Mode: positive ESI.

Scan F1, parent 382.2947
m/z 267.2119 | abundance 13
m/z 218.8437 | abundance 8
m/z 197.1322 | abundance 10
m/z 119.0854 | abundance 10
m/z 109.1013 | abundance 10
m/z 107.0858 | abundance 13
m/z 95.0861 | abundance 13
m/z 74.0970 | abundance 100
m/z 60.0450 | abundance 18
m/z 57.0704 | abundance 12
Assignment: The ion is C22H40NO4+. Estimated probability 0.98. RT 5.4 min.
Annotated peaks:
- 197.1322 C15H17+ loss of C7H23NO4
- 119.0854 C9H11+
- 109.1013 C8H13+
- 107.0858 C8H11+
- 95.0861 C7H11+
- 57.0704 C4H9+

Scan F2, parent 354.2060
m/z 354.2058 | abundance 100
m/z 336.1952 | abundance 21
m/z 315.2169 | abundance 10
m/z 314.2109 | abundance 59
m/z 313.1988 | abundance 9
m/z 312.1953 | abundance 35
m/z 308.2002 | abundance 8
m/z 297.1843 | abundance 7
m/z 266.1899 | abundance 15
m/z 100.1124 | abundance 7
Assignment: The ion is C22H28NO3+. Estimated probability 1.00. RT 5.4 min.
Annotated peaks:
- 354.2058 C22H28NO3+ precursor
- 336.1952 C22H26NO2+ loss of H2O
- 312.1953 C20H26NO2+ loss of C2H2O
- 308.2002 C21H26NO+ loss of CH2O2
- 297.1843 C20H25O2+ loss of C2H3NO
- 266.1899 C19H24N+ loss of C3H4O3
- 100.1124 C6H14N+

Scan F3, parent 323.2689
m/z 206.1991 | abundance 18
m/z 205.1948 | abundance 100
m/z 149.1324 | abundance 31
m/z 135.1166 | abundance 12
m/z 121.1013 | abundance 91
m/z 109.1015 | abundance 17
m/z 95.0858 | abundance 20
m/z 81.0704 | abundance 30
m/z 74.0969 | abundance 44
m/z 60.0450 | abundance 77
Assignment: The ion is C19H35N2O2+. This ion alone may not settle the call. Estimated probability 0.92. RT 5.5 min.
Annotated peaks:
- 205.1948 C15H25+ loss of C4H10N2O2
- 149.1324 C11H17+ loss of C8H18N2O2
- 109.1015 C8H13+
- 95.0858 C7H11+
- 81.0704 C6H9+
- 74.0969 C4H12N+
- 60.0450 C2H6NO+

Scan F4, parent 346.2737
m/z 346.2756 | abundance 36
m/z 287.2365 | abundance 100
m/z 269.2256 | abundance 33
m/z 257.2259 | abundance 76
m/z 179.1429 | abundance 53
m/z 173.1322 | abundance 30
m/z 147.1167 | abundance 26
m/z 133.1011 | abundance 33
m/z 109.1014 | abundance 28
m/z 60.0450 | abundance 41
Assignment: The ion is C22H36NO2+. Estimated probability 0.98. RT 5.6 min.
Annotated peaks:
- 346.2756 C22H36NO2+ precursor
- 287.2365 C20H31O+ loss of C2H5NO
- 269.2256 C20H29+ loss of C2H7NO2
- 257.2259 C19H29+ loss of C3H7NO2
- 179.1429 C12H19O+ loss of C10H17NO
- 109.1014 C8H13+
- 60.0450 C2H6NO+

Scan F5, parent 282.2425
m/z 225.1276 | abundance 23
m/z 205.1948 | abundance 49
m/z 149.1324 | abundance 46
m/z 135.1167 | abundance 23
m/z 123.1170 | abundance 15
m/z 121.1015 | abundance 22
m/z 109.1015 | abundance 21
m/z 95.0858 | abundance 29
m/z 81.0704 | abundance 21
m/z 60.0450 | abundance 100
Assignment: The ion is C17H32NO2+. Estimated probability 1.00. RT 5.6 min.
Annotated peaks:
- 205.1948 C15H25+ loss of C2H7NO2
- 149.1324 C11H17+ loss of C6H15NO2
- 109.1015 C8H13+ loss of C9H19NO2
- 95.0858 C7H11+ loss of C10H21NO2
- 81.0704 C6H9+

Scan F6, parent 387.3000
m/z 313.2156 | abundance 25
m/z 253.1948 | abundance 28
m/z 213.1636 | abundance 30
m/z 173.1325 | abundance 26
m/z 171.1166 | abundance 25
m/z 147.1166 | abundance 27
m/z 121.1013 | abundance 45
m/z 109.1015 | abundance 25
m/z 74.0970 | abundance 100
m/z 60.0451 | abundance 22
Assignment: The ion is C24H39N2O2+. This ion alone may not settle the call. Estimated probability 0.95. RT 5.6 min.
Annotated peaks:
- 313.2156 C21H29O2+ loss of C3H10N2
- 253.1948 C19H25+ loss of C5H14N2O2
- 213.1636 C16H21+ loss of C8H18N2O2
- 171.1166 C13H15+
- 109.1015 C8H13+
- 74.0970 C4H12N+
- 60.0451 C2H6NO+

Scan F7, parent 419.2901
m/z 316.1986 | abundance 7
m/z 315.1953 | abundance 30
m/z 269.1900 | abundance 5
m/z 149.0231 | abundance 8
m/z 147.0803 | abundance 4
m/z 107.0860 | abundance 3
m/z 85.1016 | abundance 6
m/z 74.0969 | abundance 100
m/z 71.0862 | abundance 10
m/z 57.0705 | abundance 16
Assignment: The ion is C24H39N2O4+. This ion alone may not settle the call. Estimated probability 0.91. RT 5.6 min.
Annotated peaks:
- 315.1953 C20H27O3+ loss of C4H12N2O
- 269.1900 C19H25O+ loss of C5H14N2O3
- 149.0231 C8H5O3+
- 85.1016 C6H13+
- 74.0969 C4H12N+
- 71.0862 C5H11+
- 57.0705 C4H9+

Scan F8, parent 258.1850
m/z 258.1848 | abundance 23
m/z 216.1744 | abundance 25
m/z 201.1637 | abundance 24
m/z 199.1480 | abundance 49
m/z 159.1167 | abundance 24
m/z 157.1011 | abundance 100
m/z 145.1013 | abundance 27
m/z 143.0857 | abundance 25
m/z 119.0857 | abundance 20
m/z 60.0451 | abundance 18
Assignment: The ion is C17H24NO+. Estimated probability 0.93. RT 5.7 min.
Annotated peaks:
- 258.1848 C17H24NO+ precursor
- 216.1744 C15H22N+ loss of C2H2O
- 201.1637 C15H21+ loss of C2H3NO
- 199.1480 C15H19+ loss of C2H5NO
- 157.1011 C12H13+ loss of C5H11NO
- 143.0857 C11H11+ loss of C6H13NO
- 119.0857 C9H11+ loss of C8H13NO
- 60.0451 C2H6NO+ loss of C15H18

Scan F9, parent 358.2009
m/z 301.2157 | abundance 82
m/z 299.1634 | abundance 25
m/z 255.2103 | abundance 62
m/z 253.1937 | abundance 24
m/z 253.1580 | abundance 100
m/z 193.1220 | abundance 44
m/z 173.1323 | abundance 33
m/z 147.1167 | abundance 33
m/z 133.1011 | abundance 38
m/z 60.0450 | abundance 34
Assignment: The ion is C21H28NO4+. Estimated probability 0.94. RT 5.7 min.
Annotated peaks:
- 299.1634 C19H23O3+ loss of C2H5NO
- 255.2103 C19H27+ loss of C2HNO4
- 253.1580 C18H21O+ loss of C3H7NO3
- 193.1220 C12H17O2+ loss of C9H11NO2
- 60.0450 C2H6NO+

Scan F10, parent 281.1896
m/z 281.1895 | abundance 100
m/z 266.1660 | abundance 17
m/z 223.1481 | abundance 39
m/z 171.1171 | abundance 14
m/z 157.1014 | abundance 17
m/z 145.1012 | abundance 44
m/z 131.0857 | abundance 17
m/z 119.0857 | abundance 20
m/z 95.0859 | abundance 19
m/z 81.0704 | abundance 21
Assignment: The ion is C20H25O+. Estimated probability 1.00. RT 5.7 min.
Annotated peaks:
- 281.1895 C20H25O+ precursor
- 266.1660 C19H22O+•
- 223.1481 C17H19+ loss of C3H6O
- 171.1171 C13H15+ loss of C7H10O
- 157.1014 C12H13+ loss of C8H12O
- 119.0857 C9H11+ loss of C11H14O
- 95.0859 C7H11+ loss of C13H14O
- 81.0704 C6H9+

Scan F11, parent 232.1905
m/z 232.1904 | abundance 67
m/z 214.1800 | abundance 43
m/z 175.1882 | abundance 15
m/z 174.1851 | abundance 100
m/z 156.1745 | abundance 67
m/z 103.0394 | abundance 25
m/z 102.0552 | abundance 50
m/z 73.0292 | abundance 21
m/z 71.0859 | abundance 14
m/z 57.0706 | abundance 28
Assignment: Likely formula C12H25NO3 ([M+H]+, ion C12H26NO3+). Estimated probability 0.92. RT 5.7 min.
Annotated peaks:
- 232.1904 C12H26NO3+ precursor
- 214.1800 C12H24NO2+ loss of H2O
- 174.1851 C10H24NO+ loss of C2H2O2
- 156.1745 C10H22N+ loss of C2H4O3
- 103.0394 C4H7O3+ loss of C8H19N
- 102.0552 C4H8NO2+ loss of C8H18O
- 73.0292 C3H5O2+ loss of C9H21NO
- 71.0859 C5H11+ loss of C7H15NO3
- 57.0706 C4H9+ loss of C8H17NO3
Structure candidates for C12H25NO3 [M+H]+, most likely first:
- CCCCCCCCN(CCO)C(=O)CO (in silico), p=0.12
- other, p=0.88

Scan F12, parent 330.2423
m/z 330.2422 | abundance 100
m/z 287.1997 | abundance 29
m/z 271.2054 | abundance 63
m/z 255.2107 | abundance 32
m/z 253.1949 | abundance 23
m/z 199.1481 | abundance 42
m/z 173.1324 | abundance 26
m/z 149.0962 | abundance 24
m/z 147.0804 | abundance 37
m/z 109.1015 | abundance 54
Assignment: Ion formula probably C21H32NO2+. Estimated probability 0.65. RT 5.7 min.
Annotated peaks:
- 330.2422 C21H32NO2+ precursor
- 287.1997 C19H27O2+ loss of C2H5N
- 271.2054 C19H27O+ loss of C2H5NO
- 255.2107 C19H27+ loss of C2H5NO2
- 253.1949 C19H25+ loss of C2H7NO2
- 199.1481 C15H19+ loss of C6H13NO2
- 149.0962 C10H13O+ loss of C11H19NO
- 147.0804 C10H11O+ loss of C11H21NO
- 109.1015 C8H13+

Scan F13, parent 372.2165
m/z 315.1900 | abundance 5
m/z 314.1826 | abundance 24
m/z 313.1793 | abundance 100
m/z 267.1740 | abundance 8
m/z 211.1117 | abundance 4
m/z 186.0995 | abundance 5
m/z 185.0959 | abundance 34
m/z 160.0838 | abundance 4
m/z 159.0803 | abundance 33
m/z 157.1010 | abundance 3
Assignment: The ion is C22H30NO4+. Estimated probability 0.99. RT 5.7 min.
Annotated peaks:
- 313.1793 C20H25O3+ loss of C2H5NO
- 267.1740 C19H23O+ loss of C3H7NO3
- 211.1117 C15H15O+ loss of C7H15NO3
- 185.0959 C13H13O+ loss of C9H17NO3
- 159.0803 C11H11O+

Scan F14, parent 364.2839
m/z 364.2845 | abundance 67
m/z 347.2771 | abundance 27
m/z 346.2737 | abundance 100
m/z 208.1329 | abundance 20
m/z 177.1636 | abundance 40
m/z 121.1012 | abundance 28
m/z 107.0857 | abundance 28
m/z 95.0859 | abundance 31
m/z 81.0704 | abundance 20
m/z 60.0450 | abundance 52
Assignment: The ion is C22H38NO3+. Estimated probability 0.98. RT 5.7 min.
Annotated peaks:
- 364.2845 C22H38NO3+ precursor
- 346.2737 C22H36NO2+ loss of H2O
- 208.1329 C12H18NO2+ loss of C10H20O
- 177.1636 C13H21+ loss of C9H17NO3
- 107.0857 C8H11+
- 95.0859 C7H11+
- 81.0704 C6H9+
- 60.0450 C2H6NO+

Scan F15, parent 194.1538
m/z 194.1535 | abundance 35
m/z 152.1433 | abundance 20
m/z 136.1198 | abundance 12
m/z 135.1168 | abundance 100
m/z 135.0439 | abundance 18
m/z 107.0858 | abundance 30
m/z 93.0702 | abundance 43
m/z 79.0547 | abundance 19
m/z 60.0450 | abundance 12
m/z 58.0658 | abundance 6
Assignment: The ion is C12H20NO+. Estimated probability 0.99. RT 5.7 min.
Annotated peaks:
- 194.1535 C12H20NO+ precursor
- 152.1433 C10H18N+ loss of C2H2O
- 107.0858 C8H11+ loss of C4H9NO
- 93.0702 C7H9+ loss of C5H11NO
- 79.0547 C6H7+ loss of C6H13NO
- 60.0450 C2H6NO+ loss of C10H14
- 58.0658 C3H8N+ loss of C9H12O

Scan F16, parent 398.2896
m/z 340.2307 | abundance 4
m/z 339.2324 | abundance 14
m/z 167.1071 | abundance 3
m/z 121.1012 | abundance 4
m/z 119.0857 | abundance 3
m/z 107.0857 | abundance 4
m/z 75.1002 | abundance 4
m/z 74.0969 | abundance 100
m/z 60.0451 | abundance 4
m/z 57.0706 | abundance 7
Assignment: The ion is C22H40NO5+. Estimated probability 0.96. RT 5.8 min.
Annotated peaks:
- 107.0857 C8H11+
- 74.0969 C4H12N+
- 57.0706 C4H9+

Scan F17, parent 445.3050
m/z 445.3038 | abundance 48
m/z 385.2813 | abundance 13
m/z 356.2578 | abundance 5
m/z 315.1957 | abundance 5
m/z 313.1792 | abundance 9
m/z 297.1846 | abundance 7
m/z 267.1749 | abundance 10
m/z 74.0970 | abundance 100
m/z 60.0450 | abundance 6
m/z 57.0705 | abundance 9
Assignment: Unknown. RT 5.8 min.

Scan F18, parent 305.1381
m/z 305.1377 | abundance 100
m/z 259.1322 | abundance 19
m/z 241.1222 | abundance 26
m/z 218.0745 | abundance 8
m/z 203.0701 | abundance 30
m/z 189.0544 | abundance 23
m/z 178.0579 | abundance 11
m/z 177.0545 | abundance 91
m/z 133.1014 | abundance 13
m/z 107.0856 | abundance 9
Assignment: Likely formula C17H20O5 ([M+H]+, ion C17H21O5+). Estimated probability 0.89. RT 5.8 min.
Annotated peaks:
- 305.1377 C17H21O5+ precursor
- 259.1322 C16H19O3+ loss of CH2O2
- 241.1222 C16H17O2+ loss of CH2O2 + H2O
- 203.0701 C12H11O3+ loss of C5H10O2
- 189.0544 C11H9O3+ loss of C6H12O2
- 177.0545 C10H9O3+ loss of C7H12O2
- 107.0856 C8H11+ loss of C9H10O5
Structure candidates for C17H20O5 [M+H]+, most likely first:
- CC1(C(=O)O)CCCC2(C)c3ccc(O)c(O)c3C(=O)CC12 (in silico), p=0.07
- CC1(C(=O)O)CCCC2(C)c3cc(O)c(O)cc3C(=O)CC12 (in silico), p=0.05
- other, p=0.88

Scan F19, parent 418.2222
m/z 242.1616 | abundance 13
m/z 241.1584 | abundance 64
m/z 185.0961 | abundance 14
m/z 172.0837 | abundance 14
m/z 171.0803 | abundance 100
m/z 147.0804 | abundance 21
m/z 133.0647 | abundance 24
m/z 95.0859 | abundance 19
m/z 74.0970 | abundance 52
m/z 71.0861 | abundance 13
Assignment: The ion is C23H32NO6+. Estimated probability 0.99. RT 5.8 min.
Annotated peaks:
- 241.1584 C17H21O+ loss of C6H11NO5
- 185.0961 C13H13O+
- 171.0803 C12H11O+
- 147.0804 C10H11O+
- 133.0647 C9H9O+
- 95.0859 C7H11+
- 71.0861 C5H11+

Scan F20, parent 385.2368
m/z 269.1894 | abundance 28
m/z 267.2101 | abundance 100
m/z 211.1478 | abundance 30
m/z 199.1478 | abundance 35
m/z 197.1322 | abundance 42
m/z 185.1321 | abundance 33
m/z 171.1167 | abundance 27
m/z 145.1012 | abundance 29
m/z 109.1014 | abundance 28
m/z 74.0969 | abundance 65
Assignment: The ion is C24H33O4+. Estimated probability 1.00. RT 5.9 min.
Annotated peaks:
- 269.1894 C19H25O+ loss of C5H8O3
- 267.2101 C20H27+ loss of C4H6O4
- 211.1478 C16H19+ loss of C8H14O4
- 199.1478 C15H19+ loss of C9H14O4
- 197.1322 C15H17+ loss of C9H16O4
- 185.1321 C14H17+
- 171.1167 C13H15+
- 109.1014 C8H13+

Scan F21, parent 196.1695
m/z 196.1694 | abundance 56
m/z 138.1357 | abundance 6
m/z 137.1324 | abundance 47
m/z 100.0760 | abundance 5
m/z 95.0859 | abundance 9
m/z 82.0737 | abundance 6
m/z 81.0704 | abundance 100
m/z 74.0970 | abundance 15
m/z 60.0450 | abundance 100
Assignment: Likely formula C12H21NO ([M+H]+, ion C12H22NO+). Estimated probability 0.98. RT 5.9 min.
Annotated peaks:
- 196.1694 C12H22NO+ precursor
- 137.1324 C10H17+ loss of C2H5NO
- 100.0760 C5H10NO+ loss of C7H12
- 95.0859 C7H11+ loss of C5H11NO
- 81.0704 C6H9+ loss of C6H13NO
- 74.0970 C4H12N+ loss of C8H10O
- 60.0450 C2H6NO+ loss of C10H16
Structure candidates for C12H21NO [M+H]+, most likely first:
- N-(2,3,3-trimethyl-2-bicyclo[2.2.1]heptanyl)acetamide, CC(=O)NC1(C)C2CCC(C2)C1(C)C, p=0.33
- N-[2-(4-methylcyclohex-3-en-1-yl)propan-2-yl]acetamide, CC(=O)NC(C)(C)C1CC=C(C)CC1, p=0.07
- N-(1,3,3-trimethyl-2-bicyclo[2.2.1]heptanyl)acetamide, CC(=O)NC1C2(C)CCC(C2)C1(C)C, p=0.05
- N-(1,7,7-trimethyl-2-bicyclo[2.2.1]heptanyl)acetamide, CC(=O)NC1CC2CCC1(C)C2(C)C, p=0.05
- CC(=O)NC12CCC(C1)C(C)(C)C2C, p=0.04
- other, p=0.46

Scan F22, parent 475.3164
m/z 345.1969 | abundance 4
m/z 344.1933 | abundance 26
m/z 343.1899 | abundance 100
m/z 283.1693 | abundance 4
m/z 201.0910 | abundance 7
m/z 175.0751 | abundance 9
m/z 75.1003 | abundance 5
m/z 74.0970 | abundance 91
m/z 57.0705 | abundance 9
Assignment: Unknown. RT 5.9 min.

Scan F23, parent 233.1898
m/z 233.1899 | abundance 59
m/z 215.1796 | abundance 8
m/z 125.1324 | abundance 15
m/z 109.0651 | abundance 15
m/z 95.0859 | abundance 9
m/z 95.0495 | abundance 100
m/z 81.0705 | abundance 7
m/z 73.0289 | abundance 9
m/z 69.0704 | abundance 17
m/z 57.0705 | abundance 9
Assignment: The ion is C16H25O+. Estimated probability 1.00. RT 5.9 min.
Annotated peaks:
- 233.1899 C16H25O+ precursor
- 215.1796 C16H23+ loss of H2O
- 125.1324 C9H17+ loss of C7H8O
- 109.0651 C7H9O+ loss of C9H16
- 95.0859 C7H11+ loss of C9H14O
- 95.0495 C6H7O+ loss of C10H18
- 81.0705 C6H9+ loss of C10H16O
- 69.0704 C5H9+ loss of C11H16O
- 57.0705 C4H9+ loss of C12H16O

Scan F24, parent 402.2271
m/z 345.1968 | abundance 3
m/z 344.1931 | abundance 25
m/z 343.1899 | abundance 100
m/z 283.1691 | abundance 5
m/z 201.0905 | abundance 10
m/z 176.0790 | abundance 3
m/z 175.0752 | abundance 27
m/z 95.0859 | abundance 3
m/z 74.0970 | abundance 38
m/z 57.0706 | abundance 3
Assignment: The ion is C23H32NO5+. Estimated probability 0.96. RT 5.9 min.
Annotated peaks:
- 343.1899 C21H27O4+ loss of C2H5NO
- 283.1691 C19H23O2+ loss of C4H9NO3
- 201.0905 C13H13O2+
- 175.0752 C11H11O2+

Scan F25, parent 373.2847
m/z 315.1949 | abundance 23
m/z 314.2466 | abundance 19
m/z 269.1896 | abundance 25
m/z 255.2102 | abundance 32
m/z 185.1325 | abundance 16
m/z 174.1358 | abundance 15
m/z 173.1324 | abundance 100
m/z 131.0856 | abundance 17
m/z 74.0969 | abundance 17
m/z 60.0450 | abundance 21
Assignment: The ion is C23H37N2O2+. This ion alone may not settle the call. Estimated probability 0.91. RT 5.9 min.
Annotated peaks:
- 269.1896 C19H25O+ loss of C4H12N2O
- 255.2102 C19H27+ loss of C4H10N2O2
- 185.1325 C14H17+ loss of C9H20N2O2
- 74.0969 C4H12N+
- 60.0450 C2H6NO+

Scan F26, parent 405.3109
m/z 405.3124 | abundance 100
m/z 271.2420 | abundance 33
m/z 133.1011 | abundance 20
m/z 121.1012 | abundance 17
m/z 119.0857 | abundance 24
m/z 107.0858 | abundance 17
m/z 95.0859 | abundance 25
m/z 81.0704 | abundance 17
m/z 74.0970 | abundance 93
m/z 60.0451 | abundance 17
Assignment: The ion is C24H41N2O3+. This ion alone may not settle the call. Estimated probability 0.96. RT 5.9 min.
Annotated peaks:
- 405.3124 C24H41N2O3+ precursor
- 271.2420 C20H31+ loss of C4H10N2O3
- 119.0857 C9H11+
- 107.0858 C8H11+
- 95.0859 C7H11+
- 81.0704 C6H9+
- 74.0970 C4H12N+
- 60.0451 C2H6NO+

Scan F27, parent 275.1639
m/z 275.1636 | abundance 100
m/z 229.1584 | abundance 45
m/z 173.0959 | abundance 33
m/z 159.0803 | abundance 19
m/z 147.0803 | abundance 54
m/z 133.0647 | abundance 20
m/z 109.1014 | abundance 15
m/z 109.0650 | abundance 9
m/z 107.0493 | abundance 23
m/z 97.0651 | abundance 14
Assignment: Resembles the [M+H-H2O]+ spectrum of 7-hydroxy-1,4a-dimethyl-9-oxo-7-propan-2-yl-2,3,4,4b,5,6,10,10a-octahydrophenanthrene-1-carboxylic acid (CC(C)C1(O)C=C2C(=O)CC3C(C)(C(=O)O)CCCC3(C)C2CC1, m/z 317.2111); the precursor differs by -C3H6. That gives C17H23O3+. The formula is firmer than the structure. RT 6.0 min.
Annotated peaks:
- 275.1636 C17H23O3+ precursor
- 229.1584 C16H21O+ loss of CH2O2
- 173.0959 C12H13O+ loss of C5H10O2
- 159.0803 C11H11O+ loss of C6H12O2
- 147.0803 C10H11O+ loss of C7H12O2
- 133.0647 C9H9O+ loss of C8H14O2
- 109.1014 C8H13+ loss of C9H10O3
- 107.0493 C7H7O+ loss of C10H16O2
- 97.0651 C6H9O+ loss of C11H14O2

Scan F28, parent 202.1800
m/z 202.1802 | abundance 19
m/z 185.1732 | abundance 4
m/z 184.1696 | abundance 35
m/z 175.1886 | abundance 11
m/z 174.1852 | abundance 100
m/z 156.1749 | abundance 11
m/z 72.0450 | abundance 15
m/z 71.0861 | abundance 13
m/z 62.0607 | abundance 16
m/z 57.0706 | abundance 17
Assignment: Likely formula C11H23NO2 ([M+H]+, ion C11H24NO2+). Estimated probability 0.98. RT 6.0 min.
Annotated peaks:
- 202.1802 C11H24NO2+ precursor
- 184.1696 C11H22NO+ loss of H2O
- 174.1852 C10H24NO+ loss of CO
- 156.1749 C10H22N+ loss of CH2O2
- 72.0450 C3H6NO+ loss of C8H18O
- 71.0861 C5H11+ loss of C6H13NO2
- 62.0607 C2H8NO+ loss of C9H16O
- 57.0706 C4H9+ loss of C7H15NO2
Structure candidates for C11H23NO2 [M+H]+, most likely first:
- CCCCCCCCN(C=O)CCO (in silico), p=0.19
- other, p=0.81

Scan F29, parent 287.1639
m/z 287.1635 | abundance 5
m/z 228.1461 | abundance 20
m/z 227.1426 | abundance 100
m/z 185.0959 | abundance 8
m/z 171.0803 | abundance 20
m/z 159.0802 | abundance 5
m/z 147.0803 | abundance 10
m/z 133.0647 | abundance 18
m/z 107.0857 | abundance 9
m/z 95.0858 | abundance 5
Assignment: The ion is C18H23O3+. Estimated probability 1.00. RT 6.0 min.
Annotated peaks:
- 287.1635 C18H23O3+ precursor
- 227.1426 C16H19O+ loss of C2H4O2
- 185.0959 C13H13O+ loss of C5H10O2
- 171.0803 C12H11O+ loss of C6H12O2
- 159.0802 C11H11O+ loss of C7H12O2
- 147.0803 C10H11O+ loss of C8H12O2
- 133.0647 C9H9O+ loss of C9H14O2
- 107.0857 C8H11+ loss of C10H12O3
- 95.0858 C7H11+ loss of C11H12O3

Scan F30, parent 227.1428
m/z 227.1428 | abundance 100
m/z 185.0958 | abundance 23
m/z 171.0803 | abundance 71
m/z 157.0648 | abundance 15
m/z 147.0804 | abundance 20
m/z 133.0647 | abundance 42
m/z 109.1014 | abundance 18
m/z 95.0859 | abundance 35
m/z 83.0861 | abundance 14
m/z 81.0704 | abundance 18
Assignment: The ion is C16H19O+. Estimated probability 1.00. May be an in-source fragment of F29. RT 6.0 min.
Annotated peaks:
- 227.1428 C16H19O+ precursor
- 185.0958 C13H13O+ loss of C3H6
- 171.0803 C12H11O+ loss of C4H8
- 157.0648 C11H9O+ loss of C5H10
- 147.0804 C10H11O+ loss of C6H8
- 133.0647 C9H9O+ loss of C7H10
- 109.1014 C8H13+ loss of C8H6O
- 95.0859 C7H11+ loss of C9H8O
- 83.0861 C6H11+ loss of C10H8O
- 81.0704 C6H9+ loss of C10H10O

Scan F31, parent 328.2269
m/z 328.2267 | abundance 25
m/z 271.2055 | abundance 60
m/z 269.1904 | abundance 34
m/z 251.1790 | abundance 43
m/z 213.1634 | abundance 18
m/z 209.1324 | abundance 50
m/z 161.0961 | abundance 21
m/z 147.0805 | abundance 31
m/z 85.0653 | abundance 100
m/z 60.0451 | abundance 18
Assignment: The ion is C21H30NO2+. This ion alone may not settle the call. Estimated probability 0.96. RT 6.1 min.
Annotated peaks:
- 328.2267 C21H30NO2+ precursor
- 271.2055 C19H27O+ loss of C2H3NO
- 269.1904 C19H25O+ loss of C2H5NO
- 251.1790 C19H23+ loss of C2H7NO2
- 213.1634 C16H21+ loss of C5H9NO2
- 209.1324 C16H17+ loss of C5H13NO2
- 161.0961 C11H13O+ loss of C10H17NO
- 147.0805 C10H11O+ loss of C11H19NO
- 85.0653 C5H9O+
- 60.0451 C2H6NO+

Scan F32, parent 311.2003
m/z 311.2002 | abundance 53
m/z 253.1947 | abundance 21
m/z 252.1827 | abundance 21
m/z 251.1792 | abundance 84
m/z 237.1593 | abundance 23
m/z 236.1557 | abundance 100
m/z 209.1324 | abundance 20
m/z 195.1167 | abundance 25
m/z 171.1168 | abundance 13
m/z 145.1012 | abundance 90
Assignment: The ion is C21H27O2+. Estimated probability 1.00. RT 6.2 min.
Annotated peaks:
- 311.2002 C21H27O2+ precursor
- 253.1947 C19H25+ loss of C2H2O2
- 251.1792 C19H23+ loss of C2H4O2
- 236.1557 C18H20+•
- 209.1324 C16H17+ loss of C5H10O2
- 195.1167 C15H15+ loss of C6H12O2
- 171.1168 C13H15+ loss of C8H12O2
Structure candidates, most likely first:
- Methyl 7,15-dihydroxydehydroabietate, COC(=O)C1(C)CCCC2(C)c3ccc(C(C)(C)O)cc3C(O)CC12 as [M+H-2H2O]+, p=0.14
- COC(=O)C1(C)CCCC2(C)C1=CC(O)c1cc(C(C)C)ccc12 as [M+H-H2O]+, p=0.14
- other, p=0.72

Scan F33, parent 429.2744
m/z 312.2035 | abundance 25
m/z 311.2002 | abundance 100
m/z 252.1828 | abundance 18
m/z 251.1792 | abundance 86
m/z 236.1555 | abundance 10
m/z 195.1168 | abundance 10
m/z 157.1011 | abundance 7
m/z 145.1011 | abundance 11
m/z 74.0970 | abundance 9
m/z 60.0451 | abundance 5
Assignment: The ion is C25H37N2O4+. This ion alone may not settle the call. Estimated probability 0.91. RT 6.2 min.
Annotated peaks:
- 311.2002 C21H27O2+ loss of C4H10N2O2
- 251.1792 C19H23+ loss of C6H14N2O4
- 195.1168 C15H15+
- 157.1011 C12H13+
- 74.0970 C4H12N+
- 60.0451 C2H6NO+

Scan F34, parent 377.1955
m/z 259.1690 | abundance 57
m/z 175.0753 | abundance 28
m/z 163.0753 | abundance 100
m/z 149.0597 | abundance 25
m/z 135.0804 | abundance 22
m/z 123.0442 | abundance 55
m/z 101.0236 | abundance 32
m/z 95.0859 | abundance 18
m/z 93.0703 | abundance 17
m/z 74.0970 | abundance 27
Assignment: Likely formula C21H28O6 ([M+H]+, ion C21H29O6+). Estimated probability 1.00. RT 6.3 min.
Annotated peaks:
- 259.1690 C17H23O2+ loss of C4H6O4
- 175.0753 C11H11O2+
- 163.0753 C10H11O2+
- 149.0597 C9H9O2+
- 135.0804 C9H11O+
- 123.0442 C7H7O2+
- 101.0236 C4H5O3+
- 95.0859 C7H11+
- 93.0703 C7H9+
Structure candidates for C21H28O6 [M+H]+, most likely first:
- CC1(COC(=O)CCC(=O)O)CCCC2(C)C3CCC(=O)C=C3C(=O)CC12, p=0.21
- other, p=0.79

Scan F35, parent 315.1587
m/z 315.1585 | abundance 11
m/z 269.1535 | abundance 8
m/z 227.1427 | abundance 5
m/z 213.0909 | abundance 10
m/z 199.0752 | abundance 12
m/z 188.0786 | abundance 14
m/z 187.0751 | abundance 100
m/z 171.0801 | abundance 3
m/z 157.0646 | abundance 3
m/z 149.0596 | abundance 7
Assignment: The ion is C19H23O4+. Class: Prenol lipids. Estimated probability 1.00. RT 6.3 min.
Annotated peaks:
- 315.1585 C19H23O4+ precursor
- 269.1535 C18H21O2+ loss of CH2O2
- 227.1427 C16H19O+ loss of C3H4O3
- 213.0909 C14H13O2+ loss of C5H10O2
- 199.0752 C13H11O2+ loss of C6H12O2
- 187.0751 C12H11O2+ loss of C7H12O2
- 149.0596 C9H9O2+ loss of C10H14O2

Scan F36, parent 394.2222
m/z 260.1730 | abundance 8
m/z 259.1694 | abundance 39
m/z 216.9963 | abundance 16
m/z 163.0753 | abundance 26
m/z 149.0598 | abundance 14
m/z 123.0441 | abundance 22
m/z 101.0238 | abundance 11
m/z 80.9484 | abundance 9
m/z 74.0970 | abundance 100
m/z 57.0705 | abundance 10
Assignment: The ion is C21H32NO6+. Estimated probability 1.00. RT 6.3 min.
Annotated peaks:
- 259.1694 C17H23O2+ loss of C4H9NO4
- 163.0753 C10H11O2+
- 149.0598 C9H9O2+
- 123.0441 C7H7O2+
- 101.0238 C4H5O3+
- 57.0705 C4H9+

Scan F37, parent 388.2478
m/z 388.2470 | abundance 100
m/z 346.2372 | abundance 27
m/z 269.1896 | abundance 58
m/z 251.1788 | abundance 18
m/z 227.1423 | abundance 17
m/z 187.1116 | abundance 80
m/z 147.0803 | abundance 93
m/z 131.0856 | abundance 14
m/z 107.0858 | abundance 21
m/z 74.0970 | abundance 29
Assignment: The ion is C23H34NO4+. Estimated probability 0.97. RT 6.3 min.
Annotated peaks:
- 388.2470 C23H34NO4+ precursor
- 346.2372 C21H32NO3+ loss of C2H2O
- 269.1896 C19H25O+ loss of C4H9NO3
- 251.1788 C19H23+ loss of C4H11NO4
- 227.1423 C16H19O+ loss of C7H15NO3
- 187.1116 C13H15O+
- 147.0803 C10H11O+
- 107.0858 C8H11+

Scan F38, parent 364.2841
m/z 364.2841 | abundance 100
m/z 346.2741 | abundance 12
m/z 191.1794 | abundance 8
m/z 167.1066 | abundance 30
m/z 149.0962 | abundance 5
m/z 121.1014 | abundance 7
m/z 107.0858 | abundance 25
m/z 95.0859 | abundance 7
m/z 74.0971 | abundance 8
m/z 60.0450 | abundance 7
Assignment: The ion is C22H38NO3+. Estimated probability 1.00. RT 6.3 min.
Annotated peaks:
- 364.2841 C22H38NO3+ precursor
- 346.2741 C22H36NO2+ loss of H2O
- 191.1794 C14H23+ loss of C8H15NO3
- 167.1066 C10H15O2+ loss of C12H23NO
- 149.0962 C10H13O+
- 107.0858 C8H11+
- 95.0859 C7H11+
- 74.0971 C4H12N+
- 60.0450 C2H6NO+

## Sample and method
Source given for the study: environmental samples
Instrument: Q Exactive HF
Preparation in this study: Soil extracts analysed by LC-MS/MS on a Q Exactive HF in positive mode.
Method: positive mode LC-MS/MS, Q Exactive HF
Setting: forest
Material: forest soil
Data set: Tuebingen Forest Soil Meta-Metabolome
